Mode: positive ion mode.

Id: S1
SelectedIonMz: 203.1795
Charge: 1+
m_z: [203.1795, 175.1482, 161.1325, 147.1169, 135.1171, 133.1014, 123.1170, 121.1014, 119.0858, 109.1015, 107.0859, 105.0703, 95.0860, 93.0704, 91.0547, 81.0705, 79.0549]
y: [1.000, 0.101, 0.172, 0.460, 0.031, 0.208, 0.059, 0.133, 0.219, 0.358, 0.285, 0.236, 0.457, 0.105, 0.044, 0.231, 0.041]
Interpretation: Composition C15H23+; not identified further. (p = 1.00). RT 3.8 min.
Peak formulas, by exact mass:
- 79.0549: C6H7+
- 81.0705: C6H9+
- 91.0547: C7H7+
- 93.0704: C7H9+
- 95.0860: C7H11+
- 105.0703: C8H9+ loss of C7H14
- 107.0859: C8H11+ loss of C7H12
- 109.1015: C8H13+ loss of C7H10
- 119.0858: C9H11+ loss of C6H12
- 121.1014: C9H13+ loss of C6H10
- 123.1170: C9H15+ loss of C6H8
- 133.1014: C10H13+ loss of C5H10
- 135.1171: C10H15+ loss of C5H8
- 147.1169: C11H15+ loss of C4H8
- 161.1325: C12H17+ loss of C3H6
- 175.1482: C13H19+ loss of C2H4
- 203.1795: C15H23+ (precursor)

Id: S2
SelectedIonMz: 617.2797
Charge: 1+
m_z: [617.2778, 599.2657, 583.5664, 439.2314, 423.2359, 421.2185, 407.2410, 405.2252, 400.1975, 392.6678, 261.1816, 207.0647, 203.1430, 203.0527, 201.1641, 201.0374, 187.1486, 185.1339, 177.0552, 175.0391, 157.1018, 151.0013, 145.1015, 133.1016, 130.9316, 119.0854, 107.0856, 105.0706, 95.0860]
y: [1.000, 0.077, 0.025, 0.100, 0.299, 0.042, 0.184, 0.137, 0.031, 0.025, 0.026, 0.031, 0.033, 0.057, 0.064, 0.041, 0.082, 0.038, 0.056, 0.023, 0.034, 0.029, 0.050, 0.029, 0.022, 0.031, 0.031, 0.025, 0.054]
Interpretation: Likely formula C27H46O14 ([M+Na]+, ion C27H46NaO14+). (p = 0.91). RT 3.7 min.
Peak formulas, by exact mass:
- 95.0860: C7H11+
- 105.0706: C8H9+
- 107.0856: C8H11+
- 119.0854: C9H11+
- 133.1016: C10H13+
- 145.1015: C11H13+
- 151.0013: C5H4NaO4+
- 157.1018: C12H13+
- 175.0391: C10H7O3+
- 177.0552: C10H9O3+
- 187.1486: C14H19+
- 201.0374: C6H10NaO6+
- 201.1641: C15H21+
- 203.0527: C6H12NaO6+
- 203.1430: C14H19O+
- 207.0647: C11H11O4+
- 405.2252: C21H34NaO6+
- 407.2410: C21H36NaO6+
- 423.2359: C21H36NaO7+
- 439.2314: C21H36NaO8+
- 617.2778: C27H46NaO14+ (precursor)

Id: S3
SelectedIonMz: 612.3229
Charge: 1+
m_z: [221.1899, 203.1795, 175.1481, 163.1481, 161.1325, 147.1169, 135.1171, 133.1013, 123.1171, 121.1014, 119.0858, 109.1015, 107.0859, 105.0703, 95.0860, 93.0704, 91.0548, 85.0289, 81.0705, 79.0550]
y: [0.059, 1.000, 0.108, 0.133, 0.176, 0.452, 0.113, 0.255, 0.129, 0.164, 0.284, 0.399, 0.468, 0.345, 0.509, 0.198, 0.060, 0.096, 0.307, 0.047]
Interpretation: Likely formula C27H46O14 ([M+NH4]+, ion C27H50NO14+). (p = 0.98). RT 3.7 min.
Peak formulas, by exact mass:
- 79.0550: C6H7+
- 81.0705: C6H9+
- 85.0289: C4H5O2+
- 91.0548: C7H7+
- 93.0704: C7H9+
- 95.0860: C7H11+
- 105.0703: C8H9+
- 107.0859: C8H11+
- 109.1015: C8H13+
- 119.0858: C9H11+
- 121.1014: C9H13+
- 123.1171: C9H15+
- 133.1013: C10H13+
- 135.1171: C10H15+
- 147.1169: C11H15+
- 161.1325: C12H17+
- 163.1481: C12H19+
- 175.1481: C13H19+
- 203.1795: C15H23+
- 221.1899: C15H25O+

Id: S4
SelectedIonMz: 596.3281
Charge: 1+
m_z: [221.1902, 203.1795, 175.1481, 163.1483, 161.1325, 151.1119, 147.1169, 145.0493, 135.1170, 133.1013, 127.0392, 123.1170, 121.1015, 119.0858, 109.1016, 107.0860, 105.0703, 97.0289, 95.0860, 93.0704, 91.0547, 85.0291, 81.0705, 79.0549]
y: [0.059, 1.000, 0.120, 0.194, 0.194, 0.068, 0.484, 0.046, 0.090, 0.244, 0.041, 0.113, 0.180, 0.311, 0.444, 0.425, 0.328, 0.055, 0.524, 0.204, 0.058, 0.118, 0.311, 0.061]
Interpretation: Likely formula C27H46O13 ([M+NH4]+, ion C27H50NO13+). (p = 0.98). RT 3.7 min.
Peak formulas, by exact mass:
- 79.0549: C6H7+
- 81.0705: C6H9+
- 85.0291: C4H5O2+
- 91.0547: C7H7+
- 93.0704: C7H9+
- 95.0860: C7H11+
- 97.0289: C5H5O2+
- 105.0703: C8H9+
- 107.0860: C8H11+
- 109.1016: C8H13+
- 119.0858: C9H11+
- 121.1015: C9H13+
- 123.1170: C9H15+
- 127.0392: C6H7O3+
- 133.1013: C10H13+
- 135.1170: C10H15+
- 145.0493: C6H9O4+
- 147.1169: C11H15+
- 151.1119: C10H15O+
- 161.1325: C12H17+
- 163.1483: C12H19+
- 175.1481: C13H19+
- 203.1795: C15H23+
- 221.1902: C15H25O+

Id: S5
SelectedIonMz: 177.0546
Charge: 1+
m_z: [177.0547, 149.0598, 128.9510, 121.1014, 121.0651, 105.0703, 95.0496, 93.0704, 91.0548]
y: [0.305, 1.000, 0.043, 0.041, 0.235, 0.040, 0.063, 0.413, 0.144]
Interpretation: Composition C10H9O3+; not identified further. Likely class: Benzofurans. (p = 1.00). RT 3.7 min.
Peak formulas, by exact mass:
- 91.0548: C7H7+ loss of C3H2O3
- 93.0704: C7H9+ loss of C3O3
- 95.0496: C6H7O+ loss of C4H2O2
- 105.0703: C8H9+ loss of C2O3
- 121.0651: C8H9O+ loss of C2O2
- 149.0598: C9H9O2+ loss of CO
- 177.0547: C10H9O3+ (precursor)

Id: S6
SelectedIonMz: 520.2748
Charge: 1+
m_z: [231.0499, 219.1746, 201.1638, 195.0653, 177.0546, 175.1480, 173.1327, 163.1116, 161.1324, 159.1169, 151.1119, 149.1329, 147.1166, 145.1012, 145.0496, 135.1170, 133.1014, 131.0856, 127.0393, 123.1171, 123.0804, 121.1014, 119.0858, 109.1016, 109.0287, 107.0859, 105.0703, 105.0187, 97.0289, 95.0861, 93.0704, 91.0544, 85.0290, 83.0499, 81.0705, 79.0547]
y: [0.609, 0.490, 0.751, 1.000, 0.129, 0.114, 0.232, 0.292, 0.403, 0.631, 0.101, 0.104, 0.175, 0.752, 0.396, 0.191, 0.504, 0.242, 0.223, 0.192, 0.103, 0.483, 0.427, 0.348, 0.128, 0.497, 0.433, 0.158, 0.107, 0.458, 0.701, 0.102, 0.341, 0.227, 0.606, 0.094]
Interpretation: Likely formula C24H38O11 ([M+NH4]+, ion C24H42NO11+). (p = 0.97). RT 3.7 min.
Peak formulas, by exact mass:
- 79.0547: C6H7+
- 81.0705: C6H9+
- 83.0499: C5H7O+
- 85.0290: C4H5O2+
- 91.0544: C7H7+
- 93.0704: C7H9+
- 95.0861: C7H11+
- 97.0289: C5H5O2+
- 105.0187: C3H5O4+
- 105.0703: C8H9+
- 107.0859: C8H11+
- 109.0287: C6H5O2+
- 109.1016: C8H13+
- 119.0858: C9H11+
- 121.1014: C9H13+
- 123.0804: C8H11O+
- 123.1171: C9H15+
- 127.0393: C6H7O3+
- 131.0856: C10H11+
- 133.1014: C10H13+
- 135.1170: C10H15+
- 145.0496: C6H9O4+
- 145.1012: C11H13+
- 147.1166: C11H15+
- 149.1329: C11H17+
- 151.1119: C10H15O+
- 159.1169: C12H15+
- 161.1324: C12H17+
- 163.1116: C11H15O+
- 173.1327: C13H17+
- 175.1480: C13H19+
- 177.0546: C10H9O3+
- 195.0653: C10H11O4+
- 201.1638: C15H21+
- 219.1746: C15H23O+
- 231.0499: C9H11O7+

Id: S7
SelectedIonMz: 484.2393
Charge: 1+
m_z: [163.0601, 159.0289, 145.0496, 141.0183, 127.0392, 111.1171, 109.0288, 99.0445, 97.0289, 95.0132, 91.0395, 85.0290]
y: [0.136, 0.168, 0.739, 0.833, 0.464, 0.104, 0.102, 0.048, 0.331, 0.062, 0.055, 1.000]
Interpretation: Likely formula C20H34O12 ([M+NH4]+, ion C20H38NO12+). (p = 0.99). RT 3.6 min.
Peak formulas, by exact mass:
- 85.0290: C4H5O2+
- 91.0395: C3H7O3+
- 95.0132: C5H3O2+
- 97.0289: C5H5O2+
- 99.0445: C5H7O2+
- 109.0288: C6H5O2+
- 111.1171: C8H15+
- 127.0392: C6H7O3+
- 141.0183: C6H5O4+
- 145.0496: C6H9O4+
- 159.0289: C6H7O5+
- 163.0601: C6H11O5+

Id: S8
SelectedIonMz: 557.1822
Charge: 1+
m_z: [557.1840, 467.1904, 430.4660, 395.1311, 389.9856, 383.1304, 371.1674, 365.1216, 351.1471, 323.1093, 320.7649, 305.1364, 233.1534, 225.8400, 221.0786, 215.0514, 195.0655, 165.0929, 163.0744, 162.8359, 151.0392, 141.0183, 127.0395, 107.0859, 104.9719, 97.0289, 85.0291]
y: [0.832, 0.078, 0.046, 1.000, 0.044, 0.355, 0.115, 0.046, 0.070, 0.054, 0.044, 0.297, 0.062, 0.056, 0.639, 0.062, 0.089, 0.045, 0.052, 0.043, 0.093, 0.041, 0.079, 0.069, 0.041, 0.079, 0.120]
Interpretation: Likely formula C23H34O14 ([M+Na]+, ion C23H34NaO14+). Likely class: Prenol lipids. (p = 0.94). RT 3.7 min.
Peak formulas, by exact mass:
- 85.0291: C4H5O2+
- 97.0289: C5H5O2+
- 107.0859: C8H11+
- 127.0395: C6H7O3+
- 141.0183: C6H5O4+
- 151.0392: C8H7O3+
- 195.0655: C10H11O4+
- 221.0786: C10H14NaO4+
- 233.1534: C15H21O2+
- 305.1364: C15H22NaO5+
- 365.1216: C16H22NaO8+
- 371.1674: C16H28NaO8+
- 395.1311: C17H24NaO9+
- 557.1840: C23H34NaO14+ (precursor)

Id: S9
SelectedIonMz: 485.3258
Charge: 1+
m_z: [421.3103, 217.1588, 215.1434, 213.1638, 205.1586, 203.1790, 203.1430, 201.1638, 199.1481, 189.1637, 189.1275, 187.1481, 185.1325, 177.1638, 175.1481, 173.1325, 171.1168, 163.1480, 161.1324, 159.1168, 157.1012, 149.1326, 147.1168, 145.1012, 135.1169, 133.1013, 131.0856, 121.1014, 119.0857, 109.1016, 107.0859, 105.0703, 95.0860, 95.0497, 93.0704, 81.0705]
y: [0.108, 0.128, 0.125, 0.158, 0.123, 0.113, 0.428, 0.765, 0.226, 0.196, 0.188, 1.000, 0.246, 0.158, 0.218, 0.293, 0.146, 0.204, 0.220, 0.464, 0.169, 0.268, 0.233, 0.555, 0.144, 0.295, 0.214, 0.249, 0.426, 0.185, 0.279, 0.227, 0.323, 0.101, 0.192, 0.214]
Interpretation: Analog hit: a known compound | C=C(C)C1CCC2(C(=O)O)CCC3(C)C(CCC4C5(C)CCC(=O)C(C)(C)C5C(O)CC43C)C12 | [M+H]+ | delta +13.9793 | +O -H2. 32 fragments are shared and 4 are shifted. That gives C30H44O5 ([M+H]+). Most simply CH2 oxidized to a carbonyl, position undetermined. Treat the relationship as a lead only. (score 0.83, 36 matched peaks). RT 3.7 min.
Peak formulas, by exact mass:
- 81.0705: C6H9+
- 93.0704: C7H9+
- 95.0497: C6H7O+
- 95.0860: C7H11+
- 105.0703: C8H9+
- 107.0859: C8H11+
- 109.1016: C8H13+
- 119.0857: C9H11+
- 121.1014: C9H13+
- 131.0856: C10H11+
- 133.1013: C10H13+
- 135.1169: C10H15+
- 145.1012: C11H13+
- 147.1168: C11H15+
- 149.1326: C11H17+
- 157.1012: C12H13+
- 159.1168: C12H15+
- 161.1324: C12H17+
- 163.1480: C12H19+
- 171.1168: C13H15+
- 173.1325: C13H17+
- 175.1481: C13H19+
- 177.1638: C13H21+
- 185.1325: C14H17+
- 187.1481: C14H19+
- 189.1275: C13H17O+
- 189.1637: C14H21+
- 199.1481: C15H19+
- 201.1638: C15H21+
- 203.1430: C14H19O+
- 203.1790: C15H23+
- 205.1586: C14H21O+
- 213.1638: C16H21+
- 215.1434: C15H19O+
- 217.1588: C15H21O+
- 421.3103: C29H41O2+ loss of CH2O2 + H2O

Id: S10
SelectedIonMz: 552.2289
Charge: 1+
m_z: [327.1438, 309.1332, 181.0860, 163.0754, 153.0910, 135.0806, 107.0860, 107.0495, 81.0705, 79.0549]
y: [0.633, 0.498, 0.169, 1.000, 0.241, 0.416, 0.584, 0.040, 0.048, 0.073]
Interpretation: Likely formula C23H34O14 ([M+NH4]+, ion C23H38NO14+). (p = 0.83). RT 3.7 min.
Peak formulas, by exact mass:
- 79.0549: C6H7+
- 81.0705: C6H9+
- 107.0495: C7H7O+
- 107.0860: C8H11+
- 135.0806: C9H11O+
- 153.0910: C9H13O2+
- 163.0754: C10H11O2+
- 181.0860: C10H13O3+
- 309.1332: C16H21O6+
- 327.1438: C16H23O7+

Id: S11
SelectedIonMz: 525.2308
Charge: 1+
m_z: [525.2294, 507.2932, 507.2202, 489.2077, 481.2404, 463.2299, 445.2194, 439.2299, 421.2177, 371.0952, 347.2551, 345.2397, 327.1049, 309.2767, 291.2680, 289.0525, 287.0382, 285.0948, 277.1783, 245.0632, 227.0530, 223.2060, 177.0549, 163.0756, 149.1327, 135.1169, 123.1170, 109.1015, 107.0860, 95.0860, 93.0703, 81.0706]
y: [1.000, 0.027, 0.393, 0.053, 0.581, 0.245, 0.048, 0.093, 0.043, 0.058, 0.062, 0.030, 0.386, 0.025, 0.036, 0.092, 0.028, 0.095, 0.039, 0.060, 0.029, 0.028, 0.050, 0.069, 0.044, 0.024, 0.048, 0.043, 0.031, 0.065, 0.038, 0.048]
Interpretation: Likely formula C24H38O11 ([M+Na]+, ion C24H38NaO11+). (p = 0.99). RT 3.7 min.
Peak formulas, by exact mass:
- 81.0706: C6H9+
- 93.0703: C7H9+
- 95.0860: C7H11+
- 107.0860: C8H11+
- 109.1015: C8H13+
- 123.1170: C9H15+
- 135.1169: C10H15+
- 149.1327: C11H17+
- 163.0756: C10H11O2+
- 177.0549: C10H9O3+
- 223.2060: C15H27O+
- 227.0530: C8H12NaO6+
- 245.0632: C8H14NaO7+
- 277.1783: C15H26NaO3+
- 285.0948: C11H18NaO7+
- 287.0382: C9H12NaO9+
- 289.0525: C9H14NaO9+
- 291.2680: C20H35O+
- 327.1049: C13H20NaO8+
- 345.2397: C20H34NaO3+
- 347.2551: C20H36NaO3+
- 371.0952: C14H20NaO10+
- 439.2299: C21H36NaO8+ loss of C3H2O3
- 445.2194: C23H34NaO7+ loss of CH4O4
- 463.2299: C23H36NaO8+ loss of CH2O3
- 481.2404: C23H38NaO9+ loss of CO2
- 507.2202: C24H36NaO10+ loss of H2O
- 525.2294: C24H38NaO11+ (precursor)

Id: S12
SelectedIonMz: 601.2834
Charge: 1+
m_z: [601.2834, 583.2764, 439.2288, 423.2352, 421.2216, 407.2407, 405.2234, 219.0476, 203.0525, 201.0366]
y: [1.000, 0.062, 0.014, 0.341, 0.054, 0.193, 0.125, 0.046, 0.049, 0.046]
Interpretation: Likely formula C27H46O13 ([M+Na]+, ion C27H46NaO13+). (p = 0.98). RT 3.7 min.
Peak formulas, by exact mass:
- 201.0366: C6H10NaO6+
- 203.0525: C6H12NaO6+
- 219.0476: C6H12NaO7+
- 407.2407: C21H36NaO6+
- 421.2216: C21H34NaO7+
- 423.2352: C21H36NaO7+
- 601.2834: C27H46NaO13+ (precursor)

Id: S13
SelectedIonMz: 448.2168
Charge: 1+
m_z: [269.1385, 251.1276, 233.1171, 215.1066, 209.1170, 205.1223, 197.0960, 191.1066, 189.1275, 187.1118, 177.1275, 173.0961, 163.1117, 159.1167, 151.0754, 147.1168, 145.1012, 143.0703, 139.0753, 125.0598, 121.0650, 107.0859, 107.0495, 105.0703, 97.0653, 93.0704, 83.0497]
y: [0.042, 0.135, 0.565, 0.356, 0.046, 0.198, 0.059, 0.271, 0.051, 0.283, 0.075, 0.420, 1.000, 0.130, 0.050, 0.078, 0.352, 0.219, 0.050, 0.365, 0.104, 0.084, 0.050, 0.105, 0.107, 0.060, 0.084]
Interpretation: Likely formula C20H30O10 ([M+NH4]+, ion C20H34NO10+). (p = 0.99). RT 3.6 min.
Possible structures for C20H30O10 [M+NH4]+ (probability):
- CC(C=CC(=O)O)=CC=CCC(OC1OC(CO)C(O)C(O)C1O)C(C)CC(=O)O, p=0.41
- not listed, p=0.59
Peak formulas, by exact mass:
- 83.0497: C5H7O+
- 93.0704: C7H9+
- 97.0653: C6H9O+
- 105.0703: C8H9+
- 107.0495: C7H7O+
- 107.0859: C8H11+
- 121.0650: C8H9O+
- 125.0598: C7H9O2+
- 139.0753: C8H11O2+
- 143.0703: C7H11O3+
- 145.1012: C11H13+
- 147.1168: C11H15+
- 151.0754: C9H11O2+
- 159.1167: C12H15+
- 163.1117: C11H15O+
- 173.0961: C12H13O+
- 177.1275: C12H17O+
- 187.1118: C13H15O+
- 189.1275: C13H17O+
- 191.1066: C12H15O2+
- 197.0960: C14H13O+
- 205.1223: C13H17O2+
- 209.1170: C12H17O3+
- 215.1066: C14H15O2+
- 233.1171: C14H17O3+
- 251.1276: C14H19O4+
- 269.1385: C14H21O5+

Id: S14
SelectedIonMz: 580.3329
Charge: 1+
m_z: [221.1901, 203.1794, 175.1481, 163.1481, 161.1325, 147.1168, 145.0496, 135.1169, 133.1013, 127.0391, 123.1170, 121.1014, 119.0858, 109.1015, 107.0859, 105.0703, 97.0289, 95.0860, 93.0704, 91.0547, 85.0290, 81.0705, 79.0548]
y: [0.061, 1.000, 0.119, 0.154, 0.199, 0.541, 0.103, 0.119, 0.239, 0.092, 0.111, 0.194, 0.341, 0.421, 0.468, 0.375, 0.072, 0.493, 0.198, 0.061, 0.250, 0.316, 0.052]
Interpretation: Likely formula C27H46O12 ([M+NH4]+, ion C27H50NO12+). Likely class: Prenol lipids. (p = 0.99). RT 3.7 min.
Peak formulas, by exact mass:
- 79.0548: C6H7+
- 81.0705: C6H9+
- 85.0290: C4H5O2+
- 91.0547: C7H7+
- 93.0704: C7H9+
- 95.0860: C7H11+
- 97.0289: C5H5O2+
- 105.0703: C8H9+
- 107.0859: C8H11+
- 109.1015: C8H13+
- 119.0858: C9H11+
- 121.1014: C9H13+
- 123.1170: C9H15+
- 127.0391: C6H7O3+
- 133.1013: C10H13+
- 135.1169: C10H15+
- 145.0496: C6H9O4+
- 147.1168: C11H15+
- 161.1325: C12H17+
- 163.1481: C12H19+
- 175.1481: C13H19+
- 203.1794: C15H23+
- 221.1901: C15H25O+

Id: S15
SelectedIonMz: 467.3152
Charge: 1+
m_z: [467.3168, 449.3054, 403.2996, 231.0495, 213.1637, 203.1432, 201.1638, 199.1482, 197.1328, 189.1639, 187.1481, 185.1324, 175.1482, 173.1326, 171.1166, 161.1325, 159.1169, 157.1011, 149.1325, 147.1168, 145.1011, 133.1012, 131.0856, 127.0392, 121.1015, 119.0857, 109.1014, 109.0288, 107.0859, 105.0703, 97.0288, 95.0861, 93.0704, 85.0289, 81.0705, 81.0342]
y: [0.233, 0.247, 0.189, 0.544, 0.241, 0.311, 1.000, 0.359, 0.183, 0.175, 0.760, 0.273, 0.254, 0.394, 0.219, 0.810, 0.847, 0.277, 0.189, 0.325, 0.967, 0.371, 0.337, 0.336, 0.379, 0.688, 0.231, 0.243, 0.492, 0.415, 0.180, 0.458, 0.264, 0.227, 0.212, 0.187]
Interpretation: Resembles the [M+H-H2O]+ spectrum of Asiatic Acid (CC1CCC2(C(=O)O)CCC3(C)C(=CCC4C5(C)CC(O)C(O)C(C)(CO)C5CCC43C)C2C1C, m/z 471.3469); the precursor differs by -H4. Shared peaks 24, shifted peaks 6. Ion formula C30H43O4+. The formula is firmer than the structure. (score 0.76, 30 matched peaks). RT 3.7 min.
Peak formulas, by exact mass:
- 81.0705: C6H9+
- 93.0704: C7H9+
- 95.0861: C7H11+
- 105.0703: C8H9+
- 107.0859: C8H11+
- 109.1014: C8H13+
- 119.0857: C9H11+
- 121.1015: C9H13+
- 131.0856: C10H11+
- 133.1012: C10H13+
- 145.1011: C11H13+
- 147.1168: C11H15+
- 149.1325: C11H17+
- 157.1011: C12H13+
- 159.1169: C12H15+
- 161.1325: C12H17+
- 171.1166: C13H15+
- 173.1326: C13H17+
- 175.1482: C13H19+
- 185.1324: C14H17+
- 187.1481: C14H19+
- 189.1639: C14H21+
- 197.1328: C15H17+
- 199.1482: C15H19+
- 201.1638: C15H21+
- 213.1637: C16H21+
- 403.2996: C29H39O+ loss of CH2O2 + H2O
- 449.3054: C30H41O3+ loss of H2O
- 467.3168: C30H43O4+ (precursor)

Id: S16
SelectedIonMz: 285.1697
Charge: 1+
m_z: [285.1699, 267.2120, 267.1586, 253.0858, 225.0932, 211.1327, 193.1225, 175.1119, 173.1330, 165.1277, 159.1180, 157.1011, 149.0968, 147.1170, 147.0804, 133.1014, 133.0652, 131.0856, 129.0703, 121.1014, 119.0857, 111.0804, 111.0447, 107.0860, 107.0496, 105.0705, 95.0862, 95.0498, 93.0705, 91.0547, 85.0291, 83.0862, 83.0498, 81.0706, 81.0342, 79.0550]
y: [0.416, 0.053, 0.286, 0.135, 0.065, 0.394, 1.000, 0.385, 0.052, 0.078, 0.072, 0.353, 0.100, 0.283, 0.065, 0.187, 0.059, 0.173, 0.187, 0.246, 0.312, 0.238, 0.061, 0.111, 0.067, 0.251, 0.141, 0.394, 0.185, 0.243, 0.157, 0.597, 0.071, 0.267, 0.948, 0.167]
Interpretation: Likely formula C15H24O5 ([M+H]+, ion C15H25O5+). (p = 0.71). RT 3.7 min.
Possible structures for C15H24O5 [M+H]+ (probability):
- O=C(CCCCCCCc1ccco1)OCC(O)CO (in silico), p=0.11
- CCC=CCC1C(=O)CCC1CC(=O)OCC(O)CO, p=0.10
- not listed, p=0.79
Peak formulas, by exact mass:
- 79.0550: C6H7+
- 81.0342: C5H5O+
- 81.0706: C6H9+
- 83.0498: C5H7O+
- 83.0862: C6H11+
- 85.0291: C4H5O2+
- 91.0547: C7H7+
- 93.0705: C7H9+
- 95.0498: C6H7O+
- 95.0862: C7H11+
- 105.0705: C8H9+
- 107.0496: C7H7O+
- 107.0860: C8H11+
- 111.0447: C6H7O2+
- 111.0804: C7H11O+
- 119.0857: C9H11+
- 121.1014: C9H13+
- 129.0703: C10H9+
- 131.0856: C10H11+
- 133.0652: C9H9O+
- 133.1014: C10H13+
- 147.0804: C10H11O+
- 147.1170: C11H15+
- 149.0968: C10H13O+
- 157.1011: C12H13+
- 159.1180: C12H15+
- 165.1277: C11H17O+
- 173.1330: C13H17+
- 175.1119: C12H15O+
- 193.1225: C12H17O2+ loss of C3H8O3
- 211.1327: C12H19O3+ loss of C3H6O2
- 267.1586: C15H23O4+ loss of H2O
- 285.1699: C15H25O5+ (precursor)

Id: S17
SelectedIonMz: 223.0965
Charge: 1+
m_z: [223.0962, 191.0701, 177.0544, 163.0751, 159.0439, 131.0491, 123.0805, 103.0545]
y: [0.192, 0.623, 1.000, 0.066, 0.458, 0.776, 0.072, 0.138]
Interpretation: Likely formula C12H14O4 ([M+H]+, ion C12H15O4+). (p = 0.91). RT 3.8 min.
Possible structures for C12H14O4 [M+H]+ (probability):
- dimethyl 2-benzylpropanedioate, COC(=O)C(Cc1ccccc1)C(=O)OC, p=0.06
- dimethyl 3,3a,6,6a-tetrahydropentalene-1,4-dicarboxylate, COC(=O)C1=CCC2C(C(=O)OC)=CCC12, p=0.04
- not listed, p=0.90
Peak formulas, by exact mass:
- 103.0545: C8H7+
- 123.0805: C8H11O+
- 131.0491: C9H7O+ loss of C3H8O3
- 159.0439: C10H7O2+ loss of C2H8O2
- 163.0751: C10H11O2+ loss of C2H4O2
- 177.0544: C10H9O3+ loss of C2H6O
- 191.0701: C11H11O3+ loss of CH4O
- 223.0962: C12H15O4+ (precursor)

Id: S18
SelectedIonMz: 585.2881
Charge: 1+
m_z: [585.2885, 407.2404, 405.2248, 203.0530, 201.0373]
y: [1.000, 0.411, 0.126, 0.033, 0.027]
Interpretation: Likely formula C27H46O12 ([M+Na]+, ion C27H46NaO12+). Likely class: Prenol lipids. (p = 0.99). RT 3.7 min.
Peak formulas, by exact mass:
- 201.0373: C6H10NaO6+
- 203.0530: C6H12NaO6+
- 405.2248: C21H34NaO6+
- 407.2404: C21H36NaO6+
- 585.2885: C27H46NaO12+ (precursor)

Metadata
Sample origin: Stachytarpheta cayennensis
Instrument: Q Exactive
Extract: methanol-water (4:1)
Latitude and longitude as deposited: 21.63 N, 158.05 W
Method: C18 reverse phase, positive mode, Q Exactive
Material: plant
Title: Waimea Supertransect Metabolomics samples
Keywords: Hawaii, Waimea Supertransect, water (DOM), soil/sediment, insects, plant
